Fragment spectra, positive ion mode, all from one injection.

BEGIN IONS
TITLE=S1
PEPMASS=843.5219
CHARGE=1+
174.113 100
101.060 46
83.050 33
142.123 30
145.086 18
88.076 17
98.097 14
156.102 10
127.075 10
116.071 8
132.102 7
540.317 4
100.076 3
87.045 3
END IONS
Putatively Spiramycin (C43H74N2O14, [M+H]+): COC1C(O)CC(=O)OC(C)CC=CC=CC(OC2CCC(N(C)C)C(C)O2)C(C)CC(CC=O)C1OC1OC(C)C(OC2CC(C)(O)C(O)C(C)O2)C(N(C)C)C1O. Class: Organooxygen compounds. Retention time: 4.0 min.
Peaks: 83.050: C5H7O+; 87.045: C4H7O2+; 88.076: C4H10NO+; 98.097: C6H12N+; 100.076: C5H10NO+; 101.060: C5H9O2+; 116.071: C5H10NO2+; 127.075: C7H11O2+; 132.102: C6H14NO2+; 142.123: C8H16NO+; 145.086: C7H13O3+; 156.102: C8H14NO2+; 174.113: C8H16NO3+; 540.317: C28H46NO9+

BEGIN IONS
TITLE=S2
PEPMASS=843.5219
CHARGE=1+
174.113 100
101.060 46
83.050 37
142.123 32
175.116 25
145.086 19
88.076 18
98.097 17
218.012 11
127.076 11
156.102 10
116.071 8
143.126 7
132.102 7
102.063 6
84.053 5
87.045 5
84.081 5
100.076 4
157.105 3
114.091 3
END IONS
Spiramycin, C43H74N2O14, [M+H]+, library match (level 2). SMILES N(C)(C)C1CCC(OC2C=CC=CCC(C)OC(=O)CC(O)C(OC)C(OC3OC(C)C(OC4CC(C)(O)C(O)C(C)O4)C(N(C)C)C3O)C(CC=O)CC2C)OC1C. Compound class: Organooxygen compounds. Retention time: 4.0 min.
Peaks: 83.050: C5H7O+; 88.076: C4H10NO+; 98.097: C6H12N+; 101.060: C5H9O2+; 116.071: C5H10NO2+; 127.076: C7H11O2+; 132.102: C6H14NO2+; 142.123: C8H16NO+; 145.086: C7H13O3+; 156.102: C8H14NO2+; 174.113: C8H16NO3+

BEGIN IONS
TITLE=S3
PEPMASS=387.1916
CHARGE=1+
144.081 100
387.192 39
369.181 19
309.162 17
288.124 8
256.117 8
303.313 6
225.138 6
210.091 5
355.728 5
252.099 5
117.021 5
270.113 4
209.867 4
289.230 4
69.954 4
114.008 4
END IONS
Likely formula C21H26N2O5 ([M+H]+, ion C21H27N2O5+). (p = 0.94). Retention time: 4.1 min.
Peaks: 144.081: C10H10N+; 210.091: C14H12NO+; 225.138: C15H17N2+; 256.117: C12H18NO5+; 270.113: C16H16NO3+; 288.124: C16H18NO4+ (loss of C5H9NO); 369.181: C21H25N2O4+ (loss of H2O); 387.192: C21H27N2O5+ (precursor)

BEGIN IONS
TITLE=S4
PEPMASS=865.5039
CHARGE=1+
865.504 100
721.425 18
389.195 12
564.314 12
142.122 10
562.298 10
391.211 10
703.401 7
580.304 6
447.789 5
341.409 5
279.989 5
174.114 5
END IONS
Formula C43H74N2O14, ion [M+Na]+. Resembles Spiramycin (COC1C(O)CC(=O)OC(C)CC=CC=CC(OC2CCC(N(C)C)C(C)O2)C(C)CC(CC=O)C1OC1OC(C)C(OC2CC(C)(O)C(O)C(C)O2)C(N(C)C)C1O) but not peak for peak; possibly an isomer. Compound class: Organic oxygen compounds / Organooxygen compounds. Retention time: 4.1 min.
Peaks: 142.122: C8H16NO+; 389.195: C20H30NaO6+; 391.211: C20H32NaO6+; 564.314: C28H47NNaO9+; 721.425: C36H62N2NaO11+; 865.504: C43H74N2NaO14+ (precursor)

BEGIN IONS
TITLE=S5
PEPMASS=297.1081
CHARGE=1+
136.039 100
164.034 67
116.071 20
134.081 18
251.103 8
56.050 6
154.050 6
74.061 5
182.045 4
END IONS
Tentative: methyl 2-[(3-formamido-2-hydroxybenzoyl)amino]-3-hydroxybutanoate (C13H16N2O6, [M+H]+), COC(=O)C(NC(=O)c1cccc(NC=O)c1O)C(C)O, or a close isomer. Compound class: Benzenoids > Benzene and substituted derivatives. Retention time: 4.1 min.
Peaks: 74.061: C3H8NO+; 116.071: C5H10NO2+; 134.081: C5H12NO3+; 136.039: C7H6NO2+; 154.050: C7H8NO3+; 164.034: C8H6NO3+; 182.045: C8H8NO4+; 251.103: C12H15N2O4+ (loss of CH2O2)

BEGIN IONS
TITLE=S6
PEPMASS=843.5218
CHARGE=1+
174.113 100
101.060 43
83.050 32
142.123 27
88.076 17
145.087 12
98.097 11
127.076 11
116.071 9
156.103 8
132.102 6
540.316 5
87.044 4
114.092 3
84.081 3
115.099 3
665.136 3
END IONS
Level 2: Spiramycin | C43H74N2O14 | [M+H]+ | COC1C(O)CC(=O)OC(C)CC=CC=CC(OC2CCC(N(C)C)C(C)O2)C(C)CC(CC=O)C1OC1OC(C)C(OC2CC(C)(O)C(O)C(C)O2)C(N(C)C)C1O Stereochemistry is not determined. Retention time: 4.1 min.
Peaks: 83.050: C5H7O+; 84.081: C5H10N+; 87.044: C4H7O2+; 88.076: C4H10NO+; 98.097: C6H12N+; 101.060: C5H9O2+; 114.092: C6H12NO+; 116.071: C5H10NO2+; 127.076: C7H11O2+; 132.102: C6H14NO2+; 142.123: C8H16NO+; 145.087: C7H13O3+; 156.103: C8H14NO2+; 174.113: C8H16NO3+; 540.316: C28H46NO9+

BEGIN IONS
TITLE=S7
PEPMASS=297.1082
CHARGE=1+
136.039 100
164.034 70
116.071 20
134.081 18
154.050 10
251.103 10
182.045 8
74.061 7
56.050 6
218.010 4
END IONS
Formula C13H16N2O6, ion [M+H]+. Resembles methyl 2-[(3-formamido-2-hydroxybenzoyl)amino]-3-hydroxybutanoate (c1cc(NC=O)c(O)c(C(=O)NC(C(=O)OC)C(C)O)c1) but not peak for peak; possibly an isomer. Retention time: 4.2 min.
Peaks: 74.061: C3H8NO+; 116.071: C5H10NO2+; 134.081: C5H12NO3+; 136.039: C7H6NO2+; 154.050: C7H8NO3+; 164.034: C8H6NO3+; 182.045: C8H8NO4+; 251.103: C12H15N2O4+ (loss of CH2O2)

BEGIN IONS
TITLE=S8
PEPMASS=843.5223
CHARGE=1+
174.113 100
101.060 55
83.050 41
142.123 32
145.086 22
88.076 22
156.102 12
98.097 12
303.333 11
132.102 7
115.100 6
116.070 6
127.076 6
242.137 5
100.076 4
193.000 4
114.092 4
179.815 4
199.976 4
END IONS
Spiramycin, C43H74N2O14, [M+H]+, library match (level 2). SMILES C1(=O)CC(O)C(OC)C(OC2OC(C)C(OC3CC(C)(O)C(O)C(C)O3)C(N(C)C)C2O)C(CC=O)CC(C)C(OC2CCC(N(C)C)C(C)O2)C=CC=CCC(C)O1. Retention time: 4.2 min.
Peaks: 83.050: C5H7O+; 88.076: C4H10NO+; 98.097: C6H12N+; 100.076: C5H10NO+; 101.060: C5H9O2+; 114.092: C6H12NO+; 116.070: C5H10NO2+; 127.076: C7H11O2+; 132.102: C6H14NO2+; 142.123: C8H16NO+; 145.086: C7H13O3+; 156.102: C8H14NO2+; 174.113: C8H16NO3+

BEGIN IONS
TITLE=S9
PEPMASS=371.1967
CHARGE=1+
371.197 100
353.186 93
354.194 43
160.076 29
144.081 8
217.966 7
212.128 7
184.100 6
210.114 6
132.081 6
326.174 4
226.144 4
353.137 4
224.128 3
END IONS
Likely formula C21H26N2O4 ([M+H]+, ion C21H27N2O4+). Likely class: Yohimbine alkaloids. (p = 0.99). Retention time: 4.3 min.
Possible structures for C21H26N2O4 [M+H]+ (probability): COC(=O)C1C(O)CCC2CN3CCC4(O)C(=Nc5ccccc54)C3CC21 27%; COC(=O)C1C(O)CCC2CN3CCc4c(n(O)c5ccccc45)C3CC21 9%; Yohimbine beta-N-oxide, COC(=O)C1C(O)CCC2C[N+]3([O-])CCc4c([nH]c5ccccc45)C3CC21 4%; other 60%
Peaks: 132.081: C9H10N+; 144.081: C10H10N+; 160.076: C10H10NO+; 210.114: C11H16NO3+; 212.128: C11H18NO3+; 226.144: C12H20NO3+; 353.186: C21H25N2O3+ (loss of H2O); 354.194: C21H26N2O3+•; 371.197: C21H27N2O4+ (precursor)

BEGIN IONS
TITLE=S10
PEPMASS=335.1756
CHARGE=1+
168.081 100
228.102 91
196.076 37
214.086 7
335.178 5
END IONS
Likely formula C21H22N2O2 ([M+H]+, ion C21H23N2O2+). (p = 0.86). Retention time: 4.3 min.
Possible structures (probability): C=C(C(=O)OC)c1[nH]c2ccccc2c1CC[n+]1cccc(CC)c1 as [M]+ 6%; Lochnericine, CCC12CC(C(=O)OC)=C3Nc4ccccc4C34CCN(CC3OC31)C42 as [M+H-H2O]+ 5%; C=CC12C=CCN3CCC4(C(=C(C(=O)OC)C1)Nc1ccccc14)C32 as [M+H]+ 4%; other 85%
Peaks: 168.081: C12H10N+; 196.076: C13H10NO+; 214.086: C13H12NO2+; 228.102: C14H14NO2+; 335.178: C21H23N2O2+ (precursor)

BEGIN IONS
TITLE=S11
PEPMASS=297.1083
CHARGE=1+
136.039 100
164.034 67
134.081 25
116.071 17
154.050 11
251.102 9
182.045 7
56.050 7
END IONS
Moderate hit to methyl 2-[(3-formamido-2-hydroxybenzoyl)amino]-3-hydroxybutanoate, c1ccc(NC=O)c(O)c1C(=O)NC(C(=O)OC)C(C)O; C13H16N2O6 as [M+H]+. The formula is firmer than the structure. Belongs to Benzenoids / Benzene and substituted derivatives. Retention time: 4.3 min.
Peaks: 116.071: C5H10NO2+; 134.081: C5H12NO3+; 136.039: C7H6NO2+; 154.050: C7H8NO3+; 164.034: C8H6NO3+; 182.045: C8H8NO4+

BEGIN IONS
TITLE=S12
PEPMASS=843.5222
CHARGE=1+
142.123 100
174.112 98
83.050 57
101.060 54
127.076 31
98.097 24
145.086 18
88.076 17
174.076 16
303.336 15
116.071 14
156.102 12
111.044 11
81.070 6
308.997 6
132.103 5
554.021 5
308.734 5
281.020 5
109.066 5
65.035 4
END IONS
Level 2: Spiramycin | C43H74N2O14 | [M+H]+ | COC1C(O)CC(=O)OC(C)CC=CC=CC(OC2CCC(N(C)C)C(C)O2)C(C)CC(CC=O)C1OC1OC(C)C(OC2CC(C)(O)C(O)C(C)O2)C(N(C)C)C1O. Compound class: Organooxygen compounds. Retention time: 4.3 min.
Peaks: 83.050: C5H7O+; 88.076: C4H10NO+; 98.097: C6H12N+; 101.060: C5H9O2+; 116.071: C5H10NO2+; 127.076: C7H11O2+; 142.123: C8H16NO+; 145.086: C7H13O3+; 156.102: C8H14NO2+; 174.112: C8H16NO3+

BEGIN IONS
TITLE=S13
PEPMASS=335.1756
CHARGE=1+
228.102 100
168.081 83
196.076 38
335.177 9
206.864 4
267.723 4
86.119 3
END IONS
Likely formula C21H22N2O2 ([M+H]+, ion C21H23N2O2+). (p = 0.86). Retention time: 4.4 min.
Possible structures (probability): C=C(C(=O)OC)c1[nH]c2ccccc2c1CC[n+]1cccc(CC)c1 as [M]+ 6%; Lochnericine, CCC12CC(C(=O)OC)=C3Nc4ccccc4C34CCN(CC3OC31)C42 as [M+H-H2O]+ 5%; C=CC12C=CCN3CCC4(C(=C(C(=O)OC)C1)Nc1ccccc14)C32 as [M+H]+ 4%; other 85%
Peaks: 168.081: C12H10N+; 196.076: C13H10NO+; 228.102: C14H14NO2+; 335.177: C21H23N2O2+ (precursor)

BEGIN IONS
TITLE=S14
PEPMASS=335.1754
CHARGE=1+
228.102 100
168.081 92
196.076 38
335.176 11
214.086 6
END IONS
Likely formula C21H22N2O2 ([M+H]+, ion C21H23N2O2+). (p = 0.86). Retention time: 4.5 min.
Possible structures (probability): C=C(C(=O)OC)c1[nH]c2ccccc2c1CC[n+]1cccc(CC)c1 as [M]+ 6%; Lochnericine, CCC12CC(C(=O)OC)=C3Nc4ccccc4C34CCN(CC3OC31)C42 as [M+H-H2O]+ 5%; C=CC12C=CCN3CCC4(C(=C(C(=O)OC)C1)Nc1ccccc14)C32 as [M+H]+ 4%; other 85%
Peaks: 168.081: C12H10N+; 196.076: C13H10NO+; 214.086: C13H12NO2+; 228.102: C14H14NO2+; 335.176: C21H23N2O2+ (precursor)

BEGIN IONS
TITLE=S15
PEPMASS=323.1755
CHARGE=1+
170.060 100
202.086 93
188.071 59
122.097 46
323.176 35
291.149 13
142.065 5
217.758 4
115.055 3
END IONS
Likely formula C20H22N2O2 ([M+H]+, ion C20H23N2O2+). (p = 0.99). Retention time: 4.5 min.
Possible structures for C20H22N2O2 [M+H]+ (probability): Akuammicine, CC=C1CN2CCC34C(=C(C(=O)OC)C1CC23)Nc1ccccc14 38%; other 62%
Peaks: 122.097: C8H12N+; 142.065: C10H8N+; 170.060: C11H8NO+; 188.071: C11H10NO2+; 202.086: C12H12NO2+; 291.149: C19H19N2O+ (loss of CH4O); 323.176: C20H23N2O2+ (precursor)

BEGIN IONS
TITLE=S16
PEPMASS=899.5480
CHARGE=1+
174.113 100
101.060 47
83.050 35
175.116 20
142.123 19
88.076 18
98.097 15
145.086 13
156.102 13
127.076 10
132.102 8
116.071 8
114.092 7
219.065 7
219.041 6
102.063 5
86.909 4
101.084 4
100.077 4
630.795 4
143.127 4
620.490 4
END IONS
Likely formula C46H78N2O15 ([M+H]+, ion C46H79N2O15+). Likely class: Organooxygen compounds. (p = 0.92). Retention time: 4.5 min.
Possible structures for C46H78N2O15 [M+H]+ (probability): Spiramycin III, CCC(=O)OC1CC(=O)OC(C)CC=CC=CC(OC2CCC(N(C)C)C(C)O2)C(C)CC(CC=O)C(OC2OC(C)C(OC3CC(C)(O)C(O)C(C)O3)C(N(C)C)C2O)C1OC 48%; CCC(=O)OC1CC(=O)OC(C)CC=CC=CC(OC2CCC(N(C)C)C(C)O2)C(C)CC(OC=O)C(OC2OC(C)C(OC3CC(C)(O)C(O)C(C)O3)C(N(C)C)C2O)C1CC 3%; CCC(=O)OC1C(OC2C(CC=O)CC(C)C(OC3CCC(N(C)C)C(C)O3)C=CC=CCC(C)OC(=O)CC(O)C2OC)OC(C)C(OC2CC(C)(O)C(O)C(C)O2)C1N(C)C 3%; COC1C(OC(C)=O)CC(=O)OC(C)CC=CC=CC(OC2CCC(N(C)C)C(C)O2)C(C)CC(CC=O)C1OC1OC(C)C(OC2CC(C)(OC)C(O)C(C)O2)C(N(C)C)C1O (in silico) 3%; other 43%
Peaks: 83.050: C5H7O+; 88.076: C4H10NO+; 98.097: C6H12N+; 100.077: C5H10NO+; 101.060: C5H9O2+; 114.092: C6H12NO+; 116.071: C5H10NO2+; 127.076: C7H11O2+; 132.102: C6H14NO2+; 142.123: C8H16NO+; 145.086: C7H13O3+; 156.102: C8H14NO2+; 174.113: C8H16NO3+; 219.041: C10H7N2O4+; 219.065: C12H11O4+

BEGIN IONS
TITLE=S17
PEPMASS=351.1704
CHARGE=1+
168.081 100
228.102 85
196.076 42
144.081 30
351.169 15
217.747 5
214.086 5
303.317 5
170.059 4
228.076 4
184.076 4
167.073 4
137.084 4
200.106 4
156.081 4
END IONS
Likely formula C21H22N2O3 ([M+H]+, ion C21H23N2O3+). (p = 0.89). Retention time: 4.5 min.
Peaks: 144.081: C10H10N+; 168.081: C12H10N+; 184.076: C12H10NO+; 196.076: C13H10NO+; 200.106: C13H14NO+; 214.086: C13H12NO2+; 228.102: C14H14NO2+; 351.169: C21H23N2O3+ (precursor)

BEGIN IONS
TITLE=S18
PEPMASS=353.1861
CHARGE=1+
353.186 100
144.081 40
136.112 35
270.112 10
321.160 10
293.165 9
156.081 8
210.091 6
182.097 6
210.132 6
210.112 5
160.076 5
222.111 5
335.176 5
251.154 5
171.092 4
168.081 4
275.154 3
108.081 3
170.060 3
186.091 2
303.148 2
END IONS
Likely formula C21H24N2O3 ([M+H]+, ion C21H25N2O3+). (p = 0.94). Retention time: 4.5 min.
Possible structures for C21H24N2O3 [M+H]+ (probability): 1,2-didehydro-3-hydroxy-2,3-dihydrotabersonine, CCC12C=CCN3CCC4(C(=Nc5ccccc54)C(O)(C(=O)OC)C1)C32 38%; CCC1=CC2CN3CCC4(O)C(=Nc5ccccc54)C(C(=O)OC)(C2)C13 5%; CCC12C=CCN3CCc4c([nH]c5ccccc45)C(C(=O)OC)(C1)OC32 4%; other 53%
Peaks: 108.081: C7H10N+; 136.112: C9H14N+; 144.081: C10H10N+; 156.081: C11H10N+; 160.076: C10H10NO+; 168.081: C12H10N+; 170.060: C11H8NO+; 171.092: C11H11N2+; 182.097: C13H12N+; 186.091: C12H12NO+; 210.091: C14H12NO+; 210.112: C11H16NO3+; 251.154: C17H19N2+; 270.112: C16H16NO3+ (loss of C5H9N); 275.154: C19H19N2+ (loss of C2H6O3); 293.165: C19H21N2O+ (loss of C2H4O2); 321.160: C20H21N2O2+ (loss of CH4O); 335.176: C21H23N2O2+ (loss of H2O); 353.186: C21H25N2O3+ (precursor)

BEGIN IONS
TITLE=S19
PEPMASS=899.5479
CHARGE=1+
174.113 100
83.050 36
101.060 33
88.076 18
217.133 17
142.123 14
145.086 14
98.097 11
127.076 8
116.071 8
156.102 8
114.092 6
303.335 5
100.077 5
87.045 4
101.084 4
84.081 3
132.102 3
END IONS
Composition C46H79N2O15+; not identified further. (p = 1.00). Retention time: 4.6 min.
Peaks: 83.050: C5H7O+; 87.045: C4H7O2+; 88.076: C4H10NO+; 98.097: C6H12N+; 100.077: C5H10NO+; 101.060: C5H9O2+; 114.092: C6H12NO+; 116.071: C5H10NO2+; 127.076: C7H11O2+; 142.123: C8H16NO+; 145.086: C7H13O3+; 156.102: C8H14NO2+; 174.113: C8H16NO3+

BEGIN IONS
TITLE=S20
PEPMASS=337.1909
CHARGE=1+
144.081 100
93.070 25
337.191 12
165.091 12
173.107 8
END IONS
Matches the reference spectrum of Catharanthine. Formula C21H24N2O2, ion [M+H]+, structure CCC1=CC2CN3CCc4c([nH]c5ccccc45)C(C(=O)OC)(C2)C13. Retention time: 4.6 min.
Peaks: 93.070: C7H9+; 144.081: C10H10N+; 165.091: C10H13O2+; 173.107: C11H13N2+; 337.191: C21H25N2O2+ (precursor)

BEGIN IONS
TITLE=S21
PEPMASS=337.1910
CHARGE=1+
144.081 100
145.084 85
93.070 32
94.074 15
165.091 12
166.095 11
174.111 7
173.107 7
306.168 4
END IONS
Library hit: Catharanthine; C21H24N2O2; [M+H]+; CCC1=CC2CN3CCc4c([nH]c5ccccc45)C(C(=O)OC)(C2)C13. Belongs to Alkaloids and derivatives > Ibogan-type alkaloids. Retention time: 4.6 min.
Peaks: 93.070: C7H9+; 144.081: C10H10N+; 165.091: C10H13O2+; 173.107: C11H13N2+

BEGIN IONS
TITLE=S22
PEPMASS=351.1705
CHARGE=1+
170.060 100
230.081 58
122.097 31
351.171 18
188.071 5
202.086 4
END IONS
Composition C21H23N2O3+; not identified further. (p = 0.99). Retention time: 4.7 min.
Possible structures for C21H24N2O4 [M+H-H2O]+ (probability): Mitraphylline, COC(=O)C1=COC(C)C2CN3CCC4(C(=O)Nc5ccccc54)C3CC12 30%; other 70%
Peaks: 122.097: C8H12N+; 170.060: C11H8NO+; 188.071: C11H10NO2+; 230.081: C13H12NO3+; 351.171: C21H23N2O3+ (precursor)

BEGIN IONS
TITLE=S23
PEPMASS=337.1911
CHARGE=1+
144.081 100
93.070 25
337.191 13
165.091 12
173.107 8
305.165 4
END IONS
Level 2: Catharanthine | C21H24N2O2 | [M+H]+ | CCC1=CC2CN3CCc4c([nH]c5ccccc45)C(C(=O)OC)(C2)C13. Retention time: 4.7 min.
Peaks: 93.070: C7H9+; 144.081: C10H10N+; 165.091: C10H13O2+; 173.107: C11H13N2+; 305.165: C20H21N2O+ (loss of CH4O); 337.191: C21H25N2O2+ (precursor)

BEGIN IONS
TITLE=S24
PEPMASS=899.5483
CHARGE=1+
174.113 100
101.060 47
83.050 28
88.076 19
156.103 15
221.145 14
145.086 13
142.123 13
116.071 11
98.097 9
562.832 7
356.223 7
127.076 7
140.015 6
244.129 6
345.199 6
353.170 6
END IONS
Likely formula C46H78N2O15 ([M+H]+, ion C46H79N2O15+). Likely class: Organooxygen compounds. (p = 0.91). Retention time: 4.7 min.
Possible structures for C46H78N2O15 [M+H]+ (probability): Spiramycin III, CCC(=O)OC1CC(=O)OC(C)CC=CC=CC(OC2CCC(N(C)C)C(C)O2)C(C)CC(CC=O)C(OC2OC(C)C(OC3CC(C)(O)C(O)C(C)O3)C(N(C)C)C2O)C1OC 48%; CCC(=O)OC1CC(=O)OC(C)CC=CC=CC(OC2CCC(N(C)C)C(C)O2)C(C)CC(OC=O)C(OC2OC(C)C(OC3CC(C)(O)C(O)C(C)O3)C(N(C)C)C2O)C1CC 3%; CCC(=O)OC1C(OC2C(CC=O)CC(C)C(OC3CCC(N(C)C)C(C)O3)C=CC=CCC(C)OC(=O)CC(O)C2OC)OC(C)C(OC2CC(C)(O)C(O)C(C)O2)C1N(C)C 3%; COC1C(OC(C)=O)CC(=O)OC(C)CC=CC=CC(OC2CCC(N(C)C)C(C)O2)C(C)CC(CC=O)C1OC1OC(C)C(OC2CC(C)(OC)C(O)C(C)O2)C(N(C)C)C1O (in silico) 3%; other 43%
Peaks: 83.050: C5H7O+; 88.076: C4H10NO+; 98.097: C6H12N+; 101.060: C5H9O2+; 116.071: C5H10NO2+; 127.076: C7H11O2+; 142.123: C8H16NO+; 145.086: C7H13O3+; 156.103: C8H14NO2+; 174.113: C8H16NO3+; 353.170: C17H25N2O6+; 356.223: C22H30NO3+

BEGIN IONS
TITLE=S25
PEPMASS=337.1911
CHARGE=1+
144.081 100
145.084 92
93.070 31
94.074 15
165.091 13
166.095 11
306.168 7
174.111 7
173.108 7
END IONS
Level 2: Catharanthine | C21H24N2O2 | [M+H]+ | CCC1=CC2CN3CCc4c([nH]c5ccccc45)C(C(=O)OC)(C2)C13. Retention time: 4.7 min.
Peaks: 93.070: C7H9+; 144.081: C10H10N+; 165.091: C10H13O2+; 173.108: C11H13N2+

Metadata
Instrument: Q Exactive HF
Preparation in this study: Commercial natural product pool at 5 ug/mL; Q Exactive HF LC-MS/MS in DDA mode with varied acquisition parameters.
Material: commercial natural products pool
Method: DDA, monoisotopic selection off
Dose: 5 ug/mL
Study: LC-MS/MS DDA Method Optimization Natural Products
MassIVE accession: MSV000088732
